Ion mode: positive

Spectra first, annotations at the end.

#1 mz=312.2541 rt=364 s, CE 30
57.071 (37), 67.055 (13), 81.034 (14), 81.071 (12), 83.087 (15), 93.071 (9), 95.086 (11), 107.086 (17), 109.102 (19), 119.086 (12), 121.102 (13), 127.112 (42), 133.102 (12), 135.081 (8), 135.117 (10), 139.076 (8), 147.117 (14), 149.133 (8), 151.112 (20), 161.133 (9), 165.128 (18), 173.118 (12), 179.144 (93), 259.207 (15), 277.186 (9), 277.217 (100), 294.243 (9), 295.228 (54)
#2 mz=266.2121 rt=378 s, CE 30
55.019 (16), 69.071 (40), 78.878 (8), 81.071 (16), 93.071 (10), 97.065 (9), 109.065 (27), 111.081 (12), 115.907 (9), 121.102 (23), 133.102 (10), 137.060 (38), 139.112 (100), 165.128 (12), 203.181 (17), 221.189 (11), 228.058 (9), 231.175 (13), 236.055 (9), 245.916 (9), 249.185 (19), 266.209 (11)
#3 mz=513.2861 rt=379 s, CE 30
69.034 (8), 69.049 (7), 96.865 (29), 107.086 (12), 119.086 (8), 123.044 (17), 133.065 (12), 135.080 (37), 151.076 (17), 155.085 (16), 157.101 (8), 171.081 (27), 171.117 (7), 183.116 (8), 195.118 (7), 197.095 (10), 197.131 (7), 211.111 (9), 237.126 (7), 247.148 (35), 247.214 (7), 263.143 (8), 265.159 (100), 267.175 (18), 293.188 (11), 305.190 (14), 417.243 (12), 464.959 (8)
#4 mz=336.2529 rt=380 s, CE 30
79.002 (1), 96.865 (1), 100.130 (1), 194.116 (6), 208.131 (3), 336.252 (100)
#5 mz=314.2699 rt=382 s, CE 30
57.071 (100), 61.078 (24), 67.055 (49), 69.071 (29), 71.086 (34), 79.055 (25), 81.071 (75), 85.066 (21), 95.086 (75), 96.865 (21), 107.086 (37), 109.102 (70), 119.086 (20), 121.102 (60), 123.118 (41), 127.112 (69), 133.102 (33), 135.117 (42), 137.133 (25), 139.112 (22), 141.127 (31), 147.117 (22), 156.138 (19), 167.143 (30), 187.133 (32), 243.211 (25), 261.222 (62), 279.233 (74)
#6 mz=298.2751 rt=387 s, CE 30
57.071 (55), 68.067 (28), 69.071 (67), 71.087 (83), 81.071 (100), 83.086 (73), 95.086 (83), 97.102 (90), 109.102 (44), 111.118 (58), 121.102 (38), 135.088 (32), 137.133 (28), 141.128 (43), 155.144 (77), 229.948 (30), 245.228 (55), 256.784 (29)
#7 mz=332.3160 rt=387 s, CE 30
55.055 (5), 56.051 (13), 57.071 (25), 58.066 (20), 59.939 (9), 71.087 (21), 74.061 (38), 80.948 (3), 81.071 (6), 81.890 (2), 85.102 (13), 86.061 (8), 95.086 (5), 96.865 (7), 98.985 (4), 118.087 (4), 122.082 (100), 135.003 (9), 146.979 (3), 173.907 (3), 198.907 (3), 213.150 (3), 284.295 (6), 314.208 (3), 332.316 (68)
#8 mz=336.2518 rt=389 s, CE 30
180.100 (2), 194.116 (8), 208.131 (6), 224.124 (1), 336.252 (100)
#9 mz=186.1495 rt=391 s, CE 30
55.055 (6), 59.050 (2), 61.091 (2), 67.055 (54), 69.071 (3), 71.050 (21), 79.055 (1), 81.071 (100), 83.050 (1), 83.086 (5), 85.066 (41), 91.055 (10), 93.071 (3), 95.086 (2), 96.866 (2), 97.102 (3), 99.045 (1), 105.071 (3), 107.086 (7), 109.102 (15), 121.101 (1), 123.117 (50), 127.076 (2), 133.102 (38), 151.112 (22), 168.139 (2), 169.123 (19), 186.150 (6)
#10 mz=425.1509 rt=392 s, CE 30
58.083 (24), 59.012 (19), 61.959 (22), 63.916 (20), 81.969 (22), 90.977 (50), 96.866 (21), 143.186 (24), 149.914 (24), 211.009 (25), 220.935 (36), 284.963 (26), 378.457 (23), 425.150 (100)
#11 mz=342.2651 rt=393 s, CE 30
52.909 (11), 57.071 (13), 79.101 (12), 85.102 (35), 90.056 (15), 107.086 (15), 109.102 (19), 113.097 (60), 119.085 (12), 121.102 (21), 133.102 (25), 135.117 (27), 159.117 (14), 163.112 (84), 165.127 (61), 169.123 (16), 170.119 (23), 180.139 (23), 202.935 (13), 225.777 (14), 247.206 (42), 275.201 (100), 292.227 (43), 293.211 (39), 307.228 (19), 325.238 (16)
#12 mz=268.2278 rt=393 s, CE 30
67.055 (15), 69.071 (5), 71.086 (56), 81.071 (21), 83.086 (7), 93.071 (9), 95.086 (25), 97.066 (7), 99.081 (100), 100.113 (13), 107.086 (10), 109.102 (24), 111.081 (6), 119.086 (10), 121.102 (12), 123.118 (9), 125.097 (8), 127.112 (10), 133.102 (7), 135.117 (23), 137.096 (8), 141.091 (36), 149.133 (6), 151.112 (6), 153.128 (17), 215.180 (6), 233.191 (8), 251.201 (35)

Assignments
1 (312.2541): The ion is C18H34NO3+. (p = 1.00).
Fragment ions: 57.071 = C4H9+ | 67.055 = C5H7+ | 81.034 = C5H5O+ | 81.071 = C6H9+ | 83.087 = C6H11+ | 93.071 = C7H9+ | 95.086 = C7H11+ | 107.086 = C8H11+ | 109.102 = C8H13+ | 119.086 = C9H11+ | 121.102 = C9H13+ | 127.112 = C8H15O+ | 133.102 = C10H13+ | 135.081 = C9H11O+ | 135.117 = C10H15+ | 139.076 = C8H11O2+ | 147.117 = C11H15+ | 149.133 = C11H17+ | 151.112 = C10H15O+ | 161.133 = C12H17+ | 165.128 = C11H17O+ | 173.118 = C9H17O3+ | 179.144 = C12H19O+ | 259.207 = C18H27O+ loss of 2 H2O + NH3 | 277.217 = C18H29O2+ loss of H2O + NH3 | 295.228 = C18H31O3+ loss of NH3
2 (266.2121): The ion is C16H28NO2+. (p = 0.94).
Fragment ions: 55.019 = C3H3O+ | 69.071 = C5H9+ | 81.071 = C6H9+ | 93.071 = C7H9+ | 97.065 = C6H9O+ | 109.065 = C7H9O+ | 111.081 = C7H11O+ | 121.102 = C9H13+ | 133.102 = C10H13+ | 137.060 = C8H9O2+ | 139.112 = C9H15O+ | 165.128 = C11H17O+ | 203.181 = C15H23+ loss of CH5NO2 | 231.175 = C16H23O+ loss of H2O + NH3 | 249.185 = C16H25O2+ loss of NH3
3 (513.2861): The ion is C30H41O7+. Likely class: Steroids and steroid derivatives. (p = 0.94).
Candidates for C30H40O7 [M+H]+, with the chance of each: CC(=O)OCC12CCC3C(CC=C4C(O)C=CC(=O)C43C)C1CCC2C(C)(O)C1CC(C)=C(C)C(=O)O1: 0.11 | CC(=O)OC1C=CC(=O)C2(C)C1=CCC1C2CCC2(C)C(C(C)(O)C3CC(C)=C(C)C(=O)O3)CCC12O: 0.05 | something else: 0.84
Fragment ions: 69.034 = C4H5O+ | 107.086 = C8H11+ | 119.086 = C9H11+ | 123.044 = C7H7O2+ | 133.065 = C9H9O+ | 135.080 = C9H11O+ | 151.076 = C9H11O2+ | 155.085 = C12H11+ | 171.081 = C12H11O+ | 171.117 = C13H15+ | 195.118 = C15H15+ | 265.159 = C19H21O+
4 (336.2529): The ion is C18H35NNaO3+. This ion alone may not settle the call. (p = 0.92).
Fragment ions: 194.116 = C9H17NNaO2+ | 208.131 = C10H19NNaO2+ | 336.252 = precursor
5 (314.2699): The ion is C18H36NO3+.
Fragment ions: 57.071 = C4H9+ | 67.055 = C5H7+ | 69.071 = C5H9+ | 71.086 = C5H11+ | 79.055 = C6H7+ | 81.071 = C6H9+ | 85.066 = C5H9O+ | 95.086 = C7H11+ | 107.086 = C8H11+ | 109.102 = C8H13+ | 119.086 = C9H11+ | 121.102 = C9H13+ | 123.118 = C9H15+ | 127.112 = C8H15O+ | 133.102 = C10H13+ | 135.117 = C10H15+ | 137.133 = C10H17+ | 139.112 = C9H15O+ | 141.127 = C9H17O+ | 147.117 = C11H15+ | 187.133 = C10H19O3+ | 243.211 = C18H27+ loss of H9NO3 | 279.233 = C18H31O2+ loss of H2O + NH3
6 (298.2751): The ion is C18H36NO2+.
Fragment ions: 57.071 = C4H9+ | 69.071 = C5H9+ | 71.087 = C5H11+ | 81.071 = C6H9+ | 83.086 = C6H11+ | 95.086 = C7H11+ | 97.102 = C7H13+ | 109.102 = C8H13+ | 111.118 = C8H15+ | 121.102 = C9H13+ | 137.133 = C10H17+ | 141.128 = C9H17O+ | 155.144 = C10H19O+ | 245.228 = C18H29+ loss of 2 H2O + NH3
7 (332.3160): The ion is C19H42NO3+. Likely class: Organonitrogen compounds.
Candidates for C19H42NO3 [M]+, with the chance of each: CCCCCCCCCCCCCCC[N+](O)(CCO)CCO (in silico): 0.15 | something else: 0.85
Fragment ions: 55.055 = C4H7+ | 56.051 = C3H6N+ | 57.071 = C4H9+ | 58.066 = C3H8N+ | 71.087 = C5H11+ | 74.061 = C3H8NO+ | 81.071 = C6H9+ | 85.102 = C6H13+ | 86.061 = C4H8NO+ | 95.086 = C7H11+ | 122.082 = C4H12NO3+ | 332.316 = precursor
8 (336.2518): The ion is C18H35NNaO3+. This ion alone may not settle the call.
Fragment ions: 180.100 = C8H15NNaO2+ | 194.116 = C9H17NNaO2+ | 208.131 = C10H19NNaO2+ | 336.252 = precursor
9 (186.1495): The ion is C10H20NO2+. (p = 1.00).
Fragment ions: 55.055 = C4H7+ | 67.055 = C5H7+ | 71.050 = C4H7O+ | 81.071 = C6H9+ | 83.086 = C6H11+ | 85.066 = C5H9O+ | 91.055 = C7H7+ loss of C3H13NO2 | 107.086 = C8H11+ loss of C2H9NO2 | 109.102 = C8H13+ loss of C2H7NO2 | 123.117 = C9H15+ loss of CH5NO2 | 133.102 = C10H13+ loss of 2 H2O + NH3 | 151.112 = C10H15O+ loss of H2O + NH3 | 169.123 = C10H17O2+ loss of NH3 | 186.150 = precursor
10 (425.1509): No annotation.
11 (342.2651): The ion is C19H36NO4+.
Fragment ions: 57.071 = C4H9+ | 85.102 = C6H13+ | 90.056 = C3H8NO2+ | 107.086 = C8H11+ | 109.102 = C8H13+ | 113.097 = C7H13O+ | 119.085 = C9H11+ | 121.102 = C9H13+ | 133.102 = C10H13+ | 135.117 = C10H15+ | 163.112 = C11H15O+ | 165.127 = C11H17O+ | 169.123 = C10H17O2+ | 170.119 = C9H16NO2+ | 180.139 = C11H18NO+ | 247.206 = C17H27O+ loss of C2H9NO3 | 275.201 = C18H27O2+ loss of CH9NO2 | 307.228 = C19H31O3+ loss of H2O + NH3 | 325.238 = C19H33O4+ loss of NH3
12 (268.2278): The ion is C16H30NO2+. (p = 0.96).
Fragment ions: 67.055 = C5H7+ | 69.071 = C5H9+ | 71.086 = C5H11+ | 81.071 = C6H9+ | 83.086 = C6H11+ | 93.071 = C7H9+ | 95.086 = C7H11+ | 97.066 = C6H9O+ | 99.081 = C6H11O+ | 100.113 = C6H14N+ | 107.086 = C8H11+ | 109.102 = C8H13+ | 111.081 = C7H11O+ | 119.086 = C9H11+ | 121.102 = C9H13+ | 123.118 = C9H15+ | 125.097 = C8H13O+ | 127.112 = C8H15O+ | 133.102 = C10H13+ | 135.117 = C10H15+ | 137.096 = C9H13O+ | 141.091 = C8H13O2+ | 149.133 = C11H17+ | 151.112 = C10H15O+ | 153.128 = C10H17O+ | 215.180 = C16H23+ loss of 2 H2O + NH3 | 233.191 = C16H25O+ loss of H2O + NH3 | 251.201 = C16H27O2+ loss of NH3
